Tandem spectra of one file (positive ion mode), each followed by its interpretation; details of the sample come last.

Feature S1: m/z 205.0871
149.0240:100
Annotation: Ion formula C12H13O3+; adduct and structure open. Class: Benzene and substituted derivatives. Observed at 32 s. Energy setting: 25.
Annotated peaks: 149.0240 C8H5O3+ (loss of C4H8)

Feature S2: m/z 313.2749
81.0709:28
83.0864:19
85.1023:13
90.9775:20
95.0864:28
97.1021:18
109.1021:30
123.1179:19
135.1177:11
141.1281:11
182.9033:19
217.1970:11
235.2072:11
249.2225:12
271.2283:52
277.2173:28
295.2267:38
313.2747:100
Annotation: Ion formula C19H37O3+; adduct and structure open. Observed at 33 s. Energy setting: 25.
Annotated peaks: 81.0709 C6H9+ | 83.0864 C6H11+ | 85.1023 C6H13+ | 95.0864 C7H11+ | 97.1021 C7H13+ | 109.1021 C8H13+ | 123.1179 C9H15+ | 135.1177 C10H15+ | 141.1281 C9H17O+ | 217.1970 C16H25+ (loss of C3H12O3) | 235.2072 C16H27O+ (loss of C3H10O2) | 249.2225 C17H29O+ (loss of C2H8O2) | 271.2283 C16H31O3+ (loss of C3H6) | 313.2747 C19H37O3+ precursor

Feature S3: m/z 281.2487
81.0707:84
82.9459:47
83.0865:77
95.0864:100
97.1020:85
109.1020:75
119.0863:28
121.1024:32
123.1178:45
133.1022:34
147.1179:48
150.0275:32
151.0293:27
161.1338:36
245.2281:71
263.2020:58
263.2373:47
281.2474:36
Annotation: Ion formula C18H33O2+; adduct and structure open. Observed at 33 s. Energy setting: 25.
Annotated peaks: 81.0707 C6H9+ | 83.0865 C6H11+ | 95.0864 C7H11+ | 97.1020 C7H13+ | 109.1020 C8H13+ | 119.0863 C9H11+ | 121.1024 C9H13+ | 123.1178 C9H15+ | 133.1022 C10H13+ | 147.1179 C11H15+ | 245.2281 C18H29+ (loss of 2 H2O) | 281.2474 C18H33O2+ precursor

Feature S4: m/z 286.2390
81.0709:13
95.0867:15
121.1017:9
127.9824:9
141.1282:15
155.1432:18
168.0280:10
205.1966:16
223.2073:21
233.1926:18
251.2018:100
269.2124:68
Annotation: Ion C16H32NO3+, likely [M+NH4]+ of C16H28O3; structure open. Observed at 34 s. Energy setting: 25.
Annotated peaks: 81.0709 C6H9+ | 95.0867 C7H11+ | 121.1017 C9H13+ | 141.1282 C9H17O+ | 205.1966 C15H25+ (loss of CH7NO3) | 223.2073 C15H27O+ (loss of CH5NO2) | 233.1926 C16H25O+ (loss of 2 H2O + NH3) | 251.2018 C16H27O2+ (loss of H2O + NH3) | 269.2124 C16H29O3+ (loss of NH3)

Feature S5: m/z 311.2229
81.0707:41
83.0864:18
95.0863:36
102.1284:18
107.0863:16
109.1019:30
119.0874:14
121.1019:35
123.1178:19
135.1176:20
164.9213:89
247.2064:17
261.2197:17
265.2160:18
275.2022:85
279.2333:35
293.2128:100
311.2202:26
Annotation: Ion formula C18H31O4+; adduct and structure open. Observed at 36 s. Energy setting: 25.
Annotated peaks: 81.0707 C6H9+ | 83.0864 C6H11+ | 95.0863 C7H11+ | 107.0863 C8H11+ | 109.1019 C8H13+ | 119.0874 C9H11+ | 121.1019 C9H13+ | 123.1178 C9H15+ | 135.1176 C10H15+ | 275.2022 C18H27O2+ (loss of 2 H2O) | 293.2128 C18H29O3+ (loss of H2O)

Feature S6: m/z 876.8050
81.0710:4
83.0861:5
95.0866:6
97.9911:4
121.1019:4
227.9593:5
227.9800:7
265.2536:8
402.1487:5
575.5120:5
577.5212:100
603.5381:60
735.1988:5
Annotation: Lipid: TG 52:2 (C55H102O6, [M+NH4]+). Observed at 37 s. Energy setting: 25.
Annotated peaks: 81.0710 C6H9+ | 83.0861 C6H11+ | 95.0866 C7H11+ | 121.1019 C9H13+ | 603.5381 C39H71O4+

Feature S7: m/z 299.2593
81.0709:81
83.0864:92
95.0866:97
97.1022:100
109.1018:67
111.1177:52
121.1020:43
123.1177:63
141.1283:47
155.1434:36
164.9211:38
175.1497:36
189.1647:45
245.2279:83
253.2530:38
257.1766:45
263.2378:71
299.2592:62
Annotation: Level 3: related to FA 18:2, with +H2O (+18.0106 Da). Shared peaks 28, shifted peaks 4. Ion formula C18H35O3+. Treat the relationship as a lead only. Observed at 39 s. Energy setting: 25.
Annotated peaks: 81.0709 C6H9+ | 83.0864 C6H11+ | 95.0866 C7H11+ | 97.1022 C7H13+ | 109.1018 C8H13+ | 111.1177 C8H15+ | 121.1020 C9H13+ | 123.1177 C9H15+ | 141.1283 C9H17O+ | 155.1434 C10H19O+ | 245.2279 C18H29+ (loss of 3 H2O) | 299.2592 C18H35O3+ precursor

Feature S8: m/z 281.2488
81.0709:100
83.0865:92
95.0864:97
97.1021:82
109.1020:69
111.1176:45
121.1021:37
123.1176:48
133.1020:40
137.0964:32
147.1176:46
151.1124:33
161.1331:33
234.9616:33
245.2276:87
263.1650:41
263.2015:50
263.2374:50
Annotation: Ion formula C18H33O2+; adduct and structure open. Observed at 40 s. Energy setting: 25.
Annotated peaks: 81.0709 C6H9+ | 83.0865 C6H11+ | 95.0864 C7H11+ | 97.1021 C7H13+ | 109.1020 C8H13+ | 111.1176 C8H15+ | 121.1021 C9H13+ | 123.1176 C9H15+ | 133.1020 C10H13+ | 137.0964 C9H13O+ | 147.1176 C11H15+ | 151.1124 C10H15O+ | 245.2276 C18H29+ (loss of 2 H2O)

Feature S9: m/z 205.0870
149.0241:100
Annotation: Ion formula C12H13O3+; adduct and structure open. Class: Benzene and substituted derivatives. Observed at 41 s. Energy setting: 25.
Annotated peaks: 149.0241 C8H5O3+ (loss of C4H8)

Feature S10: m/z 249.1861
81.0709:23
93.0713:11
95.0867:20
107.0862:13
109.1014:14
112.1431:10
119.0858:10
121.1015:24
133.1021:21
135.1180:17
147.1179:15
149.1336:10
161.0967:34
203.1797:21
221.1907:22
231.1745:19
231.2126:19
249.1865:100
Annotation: Ion formula C16H25O2+; adduct and structure open. Observed at 44 s. Energy setting: 25.
Annotated peaks: 81.0709 C6H9+ | 93.0713 C7H9+ | 95.0867 C7H11+ | 107.0862 C8H11+ | 109.1014 C8H13+ | 119.0858 C9H11+ | 121.1015 C9H13+ | 133.1021 C10H13+ | 135.1180 C10H15+ | 147.1179 C11H15+ | 149.1336 C11H17+ | 161.0967 C11H13O+ (loss of C5H12O) | 249.1865 C16H25O2+ precursor

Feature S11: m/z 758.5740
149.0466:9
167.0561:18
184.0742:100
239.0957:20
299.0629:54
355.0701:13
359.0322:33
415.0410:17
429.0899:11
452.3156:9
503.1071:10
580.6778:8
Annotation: Level 3: PC 34:2 | C42H80NO8P | [M+H]+. Observed at 45 s. Energy setting: 25.
Annotated peaks: 149.0466 C5H9O5+ | 184.0742 C5H15NO4P+ | 239.0957 C15H13NO2+• | 452.3156 C22H47NO6P+

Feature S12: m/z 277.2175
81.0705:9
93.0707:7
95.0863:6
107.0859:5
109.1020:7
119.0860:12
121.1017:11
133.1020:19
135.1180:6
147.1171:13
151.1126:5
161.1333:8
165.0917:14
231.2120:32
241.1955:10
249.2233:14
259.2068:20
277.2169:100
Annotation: Ion formula C18H29O2+; adduct and structure open. Observed at 45 s. Energy setting: 25.
Annotated peaks: 81.0705 C6H9+ | 93.0707 C7H9+ | 95.0863 C7H11+ | 107.0859 C8H11+ | 109.1020 C8H13+ | 119.0860 C9H11+ | 121.1017 C9H13+ | 133.1020 C10H13+ | 135.1180 C10H15+ | 147.1171 C11H15+ | 151.1126 C10H15O+ | 161.1333 C12H17+ | 165.0917 C10H13O2+ | 231.2120 C17H27+ (loss of CH2O2) | 249.2233 C17H29O+ (loss of CO) | 259.2068 C18H27O+ (loss of H2O) | 277.2169 C18H29O2+ precursor

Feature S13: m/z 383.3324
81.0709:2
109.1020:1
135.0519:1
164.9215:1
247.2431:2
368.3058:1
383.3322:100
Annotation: Ion formula C27H43O+; adduct and structure open. Class: Steroids and steroid derivatives. Observed at 46 s. Energy setting: 25.
Annotated peaks: 81.0709 C6H9+ | 109.1020 C8H13+ | 247.2431 C18H31+ | 383.3322 C27H43O+ precursor
Possible structures (probability): 7-Oxocholesterol, CC(C)CCCC(C)C1CCC2C3C(=O)C=C4CC(O)CCC4(C)C3CCC12C as [M+H-H2O]+, p=33% | CC(C)CCCC(C)C1CCC2C3C(C=O)=C4C=CCCC4(C)C3CCC12C as [M+H]+, p=9% | CC(C)CCCC(C)C1CCC2C3C=CC4(OO)CC(O)CCC4(C)C3CCC12C as [M+H-2H2O]+, p=7% | other, p=51%

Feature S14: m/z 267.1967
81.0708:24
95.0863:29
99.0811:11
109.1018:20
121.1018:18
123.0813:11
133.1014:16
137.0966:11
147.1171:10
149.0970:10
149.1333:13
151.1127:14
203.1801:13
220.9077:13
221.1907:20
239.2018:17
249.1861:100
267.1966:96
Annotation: Ion formula C16H27O3+; adduct and structure open. Observed at 46 s. Energy setting: 25.
Annotated peaks: 81.0708 C6H9+ | 95.0863 C7H11+ | 99.0811 C6H11O+ | 109.1018 C8H13+ | 121.1018 C9H13+ | 123.0813 C8H11O+ | 133.1014 C10H13+ | 137.0966 C9H13O+ | 147.1171 C11H15+ | 149.0970 C10H13O+ | 149.1333 C11H17+ | 151.1127 C10H15O+ | 239.2018 C15H27O2+ (loss of CO) | 249.1861 C16H25O2+ (loss of H2O) | 267.1966 C16H27O3+ precursor

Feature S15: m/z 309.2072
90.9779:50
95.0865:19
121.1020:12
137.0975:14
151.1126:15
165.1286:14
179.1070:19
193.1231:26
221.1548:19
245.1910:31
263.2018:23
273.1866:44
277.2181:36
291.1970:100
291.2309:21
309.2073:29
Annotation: Ion formula C18H29O4+; adduct and structure open. Observed at 48 s. Energy setting: 25.
Annotated peaks: 95.0865 C7H11+ | 121.1020 C9H13+ | 137.0975 C9H13O+ | 151.1126 C10H15O+ | 165.1286 C11H17O+ | 193.1231 C12H17O2+ | 221.1548 C14H21O2+ (loss of C4H8O2) | 263.2018 C17H27O2+ (loss of CH2O2) | 273.1866 C18H25O2+ (loss of 2 H2O) | 291.1970 C18H27O3+ (loss of H2O) | 309.2073 C18H29O4+ precursor

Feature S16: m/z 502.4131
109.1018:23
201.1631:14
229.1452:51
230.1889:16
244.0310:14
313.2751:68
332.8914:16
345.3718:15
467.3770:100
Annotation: Best ion formula, uncertain: C28H56NO6+. Observed at 50 s. Energy setting: 25.
Annotated peaks: 109.1018 C8H13+ | 229.1452 C12H21O4+ | 313.2751 C19H37O3+ | 467.3770 C28H51O5+ (loss of H2O + NH3)

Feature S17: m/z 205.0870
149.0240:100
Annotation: Ion formula C12H13O3+; adduct and structure open. Class: Benzene and substituted derivatives. Observed at 50 s. Energy setting: 25.
Annotated peaks: 149.0240 C8H5O3+ (loss of C4H8)

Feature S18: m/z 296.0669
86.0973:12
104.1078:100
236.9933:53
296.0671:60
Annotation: C8H20NO6P, seen as [M+K]+; assigned to Glycero-3-phosphocholine, C[N+](C)(C)CCOP(=O)([O-])OCC(O)CO. Class: Glycerophospholipids. Observed at 56 s. Energy setting: 25.
Annotated peaks: 86.0973 C5H12N+ | 104.1078 C5H14NO+ choline | 296.0671 C8H20KNO6P+ precursor
Possible structures for C8H20NO6P [M+K]+ (probability): Glycero-3-phosphocholine, C[N+](C)(C)CCOP(=O)([O-])OCC(O)CO, p=95% | other, p=5%

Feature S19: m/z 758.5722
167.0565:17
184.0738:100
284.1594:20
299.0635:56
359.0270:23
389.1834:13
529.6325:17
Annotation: [M+H]+ of PC 34:2, C42H80NO8P (rule-based lipid annotation). Observed at 58 s. Energy setting: 25.
Annotated peaks: 184.0738 C9H12O4+•

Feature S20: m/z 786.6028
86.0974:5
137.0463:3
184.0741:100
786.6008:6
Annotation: phosphatidylcholine; PC 36:2; C44H84NO8P; [M+H]+. Observed at 58 s. Energy setting: 25.
Annotated peaks: 86.0974 C5H12N+ | 184.0741 C5H15NO4P+ | 786.6008 C44H85NO8P+ precursor

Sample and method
Sample origin: Mus musculus
Instrument: Thermo Q Exactive Plus Orbitrap
Time: 16 weeks
Material: liver
Genotype: wild type
Treatment: normal diet
Method: positive mode, reversed phase C18
Project: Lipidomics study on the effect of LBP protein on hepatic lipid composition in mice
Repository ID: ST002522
